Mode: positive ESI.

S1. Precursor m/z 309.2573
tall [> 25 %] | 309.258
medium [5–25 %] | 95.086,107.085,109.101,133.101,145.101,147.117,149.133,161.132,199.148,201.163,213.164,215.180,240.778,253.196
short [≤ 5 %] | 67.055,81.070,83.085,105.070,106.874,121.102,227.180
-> The ion is C23H33+. This ion alone may not settle the call. It comes off at 271 s.
Fragment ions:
  67.055 C5H7+
  81.070 C6H9+
  83.085 C6H11+
  95.086 C7H11+
  105.070 C8H9+
  107.085 C8H11+
  109.101 C8H13+
  121.102 C9H13+
  133.101 C10H13+
  145.101 C11H13+
  147.117 C11H15+
  149.133 C11H17+
  161.132 C12H17+
  199.148 C15H19+
  201.163 C15H21+
  213.164 C16H21+ (loss of C7H12)
  215.180 C16H23+ (loss of C7H10)
  227.180 C17H23+ (loss of C6H10)
  253.196 C19H25+ (loss of C4H8)
  309.258 C23H33+ precursor

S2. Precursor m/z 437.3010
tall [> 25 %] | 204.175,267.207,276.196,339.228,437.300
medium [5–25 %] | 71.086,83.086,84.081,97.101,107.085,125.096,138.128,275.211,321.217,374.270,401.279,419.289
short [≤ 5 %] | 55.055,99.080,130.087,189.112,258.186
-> Best ion formula, uncertain: C24H41N2O5+. It comes off at 252 s.
Fragment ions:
  55.055 C4H7+
  71.086 C5H11+
  83.086 C6H11+
  84.081 C5H10N+
  97.101 C7H13+
  99.080 C6H11O+
  107.085 C8H11+
  125.096 C8H13O+
  130.087 C6H12NO2+
  138.128 C9H16N+
  189.112 C9H17O4+
  204.175 C14H22N+
  258.186 C17H24NO+
  267.207 C15H27N2O2+
  275.211 C17H27N2O+
  276.196 C17H26NO2+
  321.217 C18H29N2O3+
  339.228 C18H31N2O4+ (loss of C6H10O)
  374.270 C23H36NO3+ (loss of CH5NO2)
  401.279 C24H37N2O3+ (loss of 2 H2O)
  419.289 C24H39N2O4+ (loss of H2O)
  437.300 C24H41N2O5+ precursor

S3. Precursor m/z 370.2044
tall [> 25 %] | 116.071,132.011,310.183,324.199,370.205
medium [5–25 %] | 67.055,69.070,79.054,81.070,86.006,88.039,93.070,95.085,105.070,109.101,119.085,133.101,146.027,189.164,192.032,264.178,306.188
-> Ion C19H32NO4S+, likely [M+H]+ of C19H31NO4S; structure open. Likely class: Carboxylic acids and derivatives. It comes off at 252 s.
Fragment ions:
  67.055 C5H7+
  69.070 C5H9+
  79.054 C6H7+
  81.070 C6H9+
  86.006 C3H4NS+
  88.039 C3H6NO2+
  93.070 C7H9+
  95.085 C7H11+
  105.070 C8H9+
  109.101 C8H13+
  116.071 C5H10NO2+
  119.085 C9H11+
  132.011 C4H6NO2S+
  133.101 C10H13+
  146.027 C5H8NO2S+
  189.164 C14H21+
  192.032 C6H10NO4S+
  264.178 C16H26NS+
  306.188 C18H28NOS+ (loss of CH2O2 + H2O)
  310.183 C17H28NO2S+ (loss of C2H4O2)
  324.199 C18H30NO2S+ (loss of CH2O2)
  370.205 C19H32NO4S+ precursor

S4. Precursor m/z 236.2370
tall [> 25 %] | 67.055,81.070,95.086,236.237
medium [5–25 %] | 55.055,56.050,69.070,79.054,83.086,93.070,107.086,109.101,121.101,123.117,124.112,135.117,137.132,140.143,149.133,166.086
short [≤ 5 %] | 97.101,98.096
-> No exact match. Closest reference: FA 16:1 ([M+H-H2O]+ 237.2213), shifted by -0.9840 (+HN -O). That gives C16H30N+. Probably O replaced by NH (such as acid to amide); the site is not known. The link is tentative. It comes off at 263 s.
Fragment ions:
  55.055 C4H7+
  56.050 C3H6N+
  67.055 C5H7+
  69.070 C5H9+
  79.054 C6H7+
  81.070 C6H9+
  83.086 C6H11+
  93.070 C7H9+
  95.086 C7H11+
  97.101 C7H13+
  98.096 C6H12N+
  107.086 C8H11+
  109.101 C8H13+
  121.101 C9H13+
  123.117 C9H15+
  124.112 C8H14N+
  135.117 C10H15+
  137.132 C10H17+ (loss of C6H13N)
  149.133 C11H17+ (loss of C5H13N)
  236.237 C16H30N+ precursor

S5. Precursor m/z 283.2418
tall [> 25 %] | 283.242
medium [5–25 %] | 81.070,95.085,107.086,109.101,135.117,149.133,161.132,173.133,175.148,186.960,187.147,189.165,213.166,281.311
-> The ion is C21H31+. It comes off at 272 s.
Fragment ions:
  81.070 C6H9+
  95.085 C7H11+
  107.086 C8H11+
  109.101 C8H13+
  135.117 C10H15+
  149.133 C11H17+
  161.132 C12H17+
  173.133 C13H17+
  175.148 C13H19+
  189.165 C14H21+ (loss of C7H10)
  283.242 C21H31+ precursor
Candidates, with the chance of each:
  0.14 Allylestrenol, C=CCC1(O)CCC2C3CCC4=CCCCC4C3CCC21C as [M+H-H2O]+
  0.07 CC1C=C2CC(O)CCC2(C)C2CCC3(C)C(CCC3(C)O)C12 as [M+H-2H2O]+
  0.06 CC=C1CCC2C3C(O)CC4CC(O)CCC4(C)C3CCC12C as [M+H-2H2O]+
  0.06 C=CC1CCC2C3CCC4=CCC=CC4(C)C3CCC12C as [M+H]+
  0.04 CCC1C=C2CC(O)CCC2(C)C2CCC3(C)C(O)CCC3C12 as [M+H-2H2O]+
  0.63 not listed

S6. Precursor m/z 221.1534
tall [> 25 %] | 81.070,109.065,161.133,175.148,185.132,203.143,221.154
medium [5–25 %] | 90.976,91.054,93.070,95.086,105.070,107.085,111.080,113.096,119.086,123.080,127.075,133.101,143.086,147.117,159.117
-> The ion is C14H21O2+. It comes off at 253 s.
Fragment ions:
  81.070 C6H9+
  91.054 C7H7+
  93.070 C7H9+
  95.086 C7H11+
  105.070 C8H9+
  107.085 C8H11+
  109.065 C7H9O+
  111.080 C7H11O+
  113.096 C7H13O+
  119.086 C9H11+
  123.080 C8H11O+ (loss of C6H10O)
  127.075 C7H11O2+ (loss of C7H10)
  133.101 C10H13+ (loss of C4H8O2)
  143.086 C11H11+ (loss of C3H10O2)
  147.117 C11H15+ (loss of C3H6O2)
  159.117 C12H15+ (loss of C2H6O2)
  161.133 C12H17+ (loss of C2H4O2)
  175.148 C13H19+ (loss of CH2O2)
  185.132 C14H17+ (loss of 2 H2O)
  203.143 C14H19O+ (loss of H2O)
  221.154 C14H21O2+ precursor

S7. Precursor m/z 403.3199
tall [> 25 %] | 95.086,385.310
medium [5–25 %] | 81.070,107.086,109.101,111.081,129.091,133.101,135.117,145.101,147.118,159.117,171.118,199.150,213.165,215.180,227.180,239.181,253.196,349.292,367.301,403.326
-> The ion is C26H43O3+. Likely class: Steroids and steroid derivatives. It comes off at 250 s.
Fragment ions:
  81.070 C6H9+
  95.086 C7H11+
  107.086 C8H11+
  109.101 C8H13+
  111.081 C7H11O+
  129.091 C7H13O2+
  133.101 C10H13+
  135.117 C10H15+
  145.101 C11H13+
  147.118 C11H15+
  159.117 C12H15+
  171.118 C13H15+
  215.180 C16H23+
  227.180 C17H23+
  367.301 C26H39O+ (loss of 2 H2O)
  385.310 C26H41O2+ (loss of H2O)

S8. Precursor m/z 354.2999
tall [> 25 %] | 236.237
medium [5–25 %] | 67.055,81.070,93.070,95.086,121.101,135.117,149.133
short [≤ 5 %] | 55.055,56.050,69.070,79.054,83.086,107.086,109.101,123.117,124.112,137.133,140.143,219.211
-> Ion C21H40NO3+, likely [M+H]+ of C21H39NO3; structure open. It comes off at 263 s.
Fragment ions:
  67.055 C5H7+
  81.070 C6H9+
  93.070 C7H9+
  95.086 C7H11+
  107.086 C8H11+
  109.101 C8H13+
  121.101 C9H13+
  123.117 C9H15+
  135.117 C10H15+
  137.133 C10H17+
  140.143 C9H18N+
  149.133 C11H17+
  236.237 C16H30N+

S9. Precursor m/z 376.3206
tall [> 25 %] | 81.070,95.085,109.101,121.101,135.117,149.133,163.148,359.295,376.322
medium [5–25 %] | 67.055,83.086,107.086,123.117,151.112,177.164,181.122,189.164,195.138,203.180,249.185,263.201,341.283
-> The ion is C24H42NO2+. Likely class: Steroids and steroid derivatives. It comes off at 258 s.
Fragment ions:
  67.055 C5H7+
  81.070 C6H9+
  83.086 C6H11+
  95.085 C7H11+
  107.086 C8H11+
  109.101 C8H13+
  121.101 C9H13+
  123.117 C9H15+
  135.117 C10H15+
  149.133 C11H17+
  151.112 C10H15O+
  163.148 C12H19+
  177.164 C13H21+
  181.122 C11H17O2+
  189.164 C14H21+
  195.138 C12H19O2+
  203.180 C15H23+
  249.185 C16H25O2+
  263.201 C17H27O2+
  341.283 C24H37O+ (loss of H2O + NH3)
  359.295 C24H39O2+ (loss of NH3)
  376.322 C24H42NO2+ precursor

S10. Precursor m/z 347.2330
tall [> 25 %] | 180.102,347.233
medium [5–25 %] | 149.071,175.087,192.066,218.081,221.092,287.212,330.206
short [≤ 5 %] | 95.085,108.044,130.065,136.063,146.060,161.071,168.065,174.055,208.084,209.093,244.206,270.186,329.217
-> Ion C20H31N2O3+, likely [M+H]+ of C20H30N2O3; structure open. It comes off at 259 s.
Fragment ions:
  95.085 C7H11+
  108.044 C6H6NO+
  130.065 C9H8N+
  136.063 C7H8N2O+•
  146.060 C9H8NO+
  149.071 C8H9N2O+
  161.071 C9H9N2O+
  168.065 C8H10NO3+
  174.055 C10H8NO2+
  175.087 C10H11N2O+
  180.102 C10H14NO2+
  192.066 C10H10NO3+
  209.093 C10H13N2O3+
  218.081 C12H12NO3+
  221.092 C11H13N2O3+
  244.206 C17H26N+
  270.186 C18H24NO+ (loss of C2H7NO2)
  287.212 C18H27N2O+ (loss of C2H4O2)
  330.206 C20H28NO3+ (loss of NH3)
  347.233 C20H31N2O3+ precursor

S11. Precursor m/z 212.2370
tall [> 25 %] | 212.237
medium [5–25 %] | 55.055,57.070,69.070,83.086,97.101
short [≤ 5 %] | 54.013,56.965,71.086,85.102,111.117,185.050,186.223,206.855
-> The ion is C14H30N+. It comes off at 268 s.
Fragment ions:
  55.055 C4H7+
  57.070 C4H9+
  69.070 C5H9+
  71.086 C5H11+
  83.086 C6H11+
  85.102 C6H13+
  97.101 C7H13+
  111.117 C8H15+
  212.237 C14H30N+ precursor

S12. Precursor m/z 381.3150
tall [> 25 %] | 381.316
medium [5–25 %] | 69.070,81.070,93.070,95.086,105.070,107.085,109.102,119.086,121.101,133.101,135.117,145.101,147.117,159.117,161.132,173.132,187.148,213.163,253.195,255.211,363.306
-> The ion is C27H41O+. Likely class: Steroids and steroid derivatives. Possibly formed in the source. It comes off at 260 s.
Fragment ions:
  69.070 C5H9+
  81.070 C6H9+
  93.070 C7H9+
  95.086 C7H11+
  105.070 C8H9+
  107.085 C8H11+
  109.102 C8H13+
  119.086 C9H11+
  121.101 C9H13+
  133.101 C10H13+
  135.117 C10H15+
  145.101 C11H13+
  147.117 C11H15+
  159.117 C12H15+
  161.132 C12H17+
  173.132 C13H17+
  187.148 C14H19+
  213.163 C16H21+
  253.195 C19H25+
  255.211 C19H27+
  381.316 C27H41O+ precursor

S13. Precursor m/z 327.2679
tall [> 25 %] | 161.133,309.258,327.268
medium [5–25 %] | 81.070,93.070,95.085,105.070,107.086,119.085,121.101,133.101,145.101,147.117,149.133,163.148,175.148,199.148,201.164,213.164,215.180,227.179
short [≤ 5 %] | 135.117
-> The ion is C23H35O+. Likely class: Steroids and steroid derivatives. It comes off at 271 s.
Fragment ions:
  81.070 C6H9+
  93.070 C7H9+
  95.085 C7H11+
  105.070 C8H9+
  107.086 C8H11+
  119.085 C9H11+
  121.101 C9H13+
  133.101 C10H13+
  135.117 C10H15+
  145.101 C11H13+
  147.117 C11H15+
  149.133 C11H17+
  161.133 C12H17+
  163.148 C12H19+
  175.148 C13H19+
  199.148 C15H19+
  201.164 C15H21+
  213.164 C16H21+
  215.180 C16H23+
  227.179 C17H23+
  309.258 C23H33+ (loss of H2O)
  327.268 C23H35O+ precursor

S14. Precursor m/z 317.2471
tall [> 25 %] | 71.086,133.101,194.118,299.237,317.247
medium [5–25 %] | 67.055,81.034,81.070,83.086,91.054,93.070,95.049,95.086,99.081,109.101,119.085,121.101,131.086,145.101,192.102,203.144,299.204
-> The ion is C21H33O2+. It comes off at 258 s.
Fragment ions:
  67.055 C5H7+
  71.086 C5H11+
  81.034 C5H5O+
  81.070 C6H9+
  83.086 C6H11+
  91.054 C7H7+
  93.070 C7H9+
  95.049 C6H7O+
  95.086 C7H11+
  99.081 C6H11O+
  109.101 C8H13+
  119.085 C9H11+
  121.101 C9H13+
  131.086 C10H11+
  133.101 C10H13+
  145.101 C11H13+
  203.144 C14H19O+
  299.237 C21H31O+ (loss of H2O)
  317.247 C21H33O2+ precursor

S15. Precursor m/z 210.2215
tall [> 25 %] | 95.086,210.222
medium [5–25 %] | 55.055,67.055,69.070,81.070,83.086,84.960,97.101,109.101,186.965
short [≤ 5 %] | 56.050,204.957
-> The ion is C14H28N+. It comes off at 254 s.
Fragment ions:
  55.055 C4H7+
  56.050 C3H6N+
  67.055 C5H7+
  69.070 C5H9+
  81.070 C6H9+
  83.086 C6H11+
  95.086 C7H11+
  97.101 C7H13+
  109.101 C8H13+
  210.222 C14H28N+ precursor

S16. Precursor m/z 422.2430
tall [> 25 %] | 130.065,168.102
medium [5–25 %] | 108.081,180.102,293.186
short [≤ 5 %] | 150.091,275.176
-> Ion C25H32N3O3+, likely [M+H]+ of C25H31N3O3; structure open. It comes off at 253 s.
Fragment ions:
  108.081 C7H10N+
  130.065 C9H8N+
  168.102 C9H14NO2+
  180.102 C10H14NO2+
  293.186 C16H25N2O3+

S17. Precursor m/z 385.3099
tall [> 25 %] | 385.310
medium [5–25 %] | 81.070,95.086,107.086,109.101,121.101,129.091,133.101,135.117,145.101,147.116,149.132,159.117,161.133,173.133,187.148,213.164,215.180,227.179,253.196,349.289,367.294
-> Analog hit: 24-oxocholesterol (LMST01010133) | CC(C)C(=O)CCC(C)C1CCC2C3CC=C4CC(O)CCC4(C)C3CCC12C | [M+H-H2O]+ | delta +1.9793 | +O -CH2. Ion formula C26H41O2+. The link is tentative. It comes off at 250 s.
Fragment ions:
  81.070 C6H9+
  95.086 C7H11+
  107.086 C8H11+
  109.101 C8H13+
  121.101 C9H13+
  129.091 C7H13O2+
  133.101 C10H13+
  135.117 C10H15+
  145.101 C11H13+
  147.116 C11H15+
  149.132 C11H17+
  159.117 C12H15+
  161.133 C12H17+
  173.133 C13H17+
  187.148 C14H19+
  213.164 C16H21+
  215.180 C16H23+
  253.196 C19H25+
  385.310 C26H41O2+ precursor

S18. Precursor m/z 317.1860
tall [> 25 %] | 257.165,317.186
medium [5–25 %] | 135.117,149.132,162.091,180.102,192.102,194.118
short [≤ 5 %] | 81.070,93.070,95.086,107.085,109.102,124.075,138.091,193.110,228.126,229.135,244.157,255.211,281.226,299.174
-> Ion C18H25N2O3+, likely [M+H]+ of C18H24N2O3; structure open. It comes off at 247 s.
Fragment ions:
  81.070 C6H9+
  93.070 C7H9+
  95.086 C7H11+
  107.085 C8H11+
  109.102 C8H13+
  124.075 C7H10NO+
  135.117 C10H15+
  138.091 C8H12NO+
  149.132 C11H17+
  162.091 C10H12NO+
  180.102 C10H14NO2+
  192.102 C11H14NO2+
  194.118 C11H16NO2+
  257.165 C16H21N2O+ (loss of C2H4O2)
  317.186 C18H25N2O3+ precursor

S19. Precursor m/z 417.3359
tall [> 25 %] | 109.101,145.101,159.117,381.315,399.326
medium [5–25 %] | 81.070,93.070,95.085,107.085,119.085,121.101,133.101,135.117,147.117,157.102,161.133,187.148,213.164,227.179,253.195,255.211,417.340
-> The ion is C27H45O3+. Likely class: Steroids and steroid derivatives. It comes off at 260 s.
Fragment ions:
  81.070 C6H9+
  93.070 C7H9+
  95.085 C7H11+
  107.085 C8H11+
  109.101 C8H13+
  119.085 C9H11+
  121.101 C9H13+
  133.101 C10H13+
  135.117 C10H15+
  145.101 C11H13+
  147.117 C11H15+
  157.102 C12H13+
  159.117 C12H15+
  161.133 C12H17+
  187.148 C14H19+
  213.164 C16H21+
  227.179 C17H23+
  255.211 C19H27+
  381.315 C27H41O+ (loss of 2 H2O)
  399.326 C27H43O2+ (loss of H2O)
  417.340 C27H45O3+ precursor

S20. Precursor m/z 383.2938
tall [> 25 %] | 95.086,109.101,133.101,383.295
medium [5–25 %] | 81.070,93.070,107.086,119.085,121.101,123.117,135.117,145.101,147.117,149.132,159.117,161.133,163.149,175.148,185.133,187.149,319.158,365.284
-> The ion is C26H39O2+. Likely class: Steroids and steroid derivatives. It comes off at 278 s.
Fragment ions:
  81.070 C6H9+
  93.070 C7H9+
  95.086 C7H11+
  107.086 C8H11+
  109.101 C8H13+
  119.085 C9H11+
  121.101 C9H13+
  123.117 C9H15+
  133.101 C10H13+
  135.117 C10H15+
  145.101 C11H13+
  147.117 C11H15+
  149.132 C11H17+
  159.117 C12H15+
  161.133 C12H17+
  163.149 C12H19+
  175.148 C13H19+
  185.133 C14H17+
  187.149 C14H19+
  365.284 C26H37O+ (loss of H2O)
  383.295 C26H39O2+ precursor

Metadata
Sample origin: Homo sapiens
Acquired on: Q Exactive
Study design: Pilot metabolomics of people with rheumatoid arthritis on a diet intervention. Feces, blood plasma and blood serum were sampled before (day -14), at start (day 0) and after (day +14) the diet.
Clinical group: rheumatoid arthritis
Material: feces
Treatment: Rox diet
Time: day 0 of diet
Title: Pilot Data - Human Rheumatoid arthritis
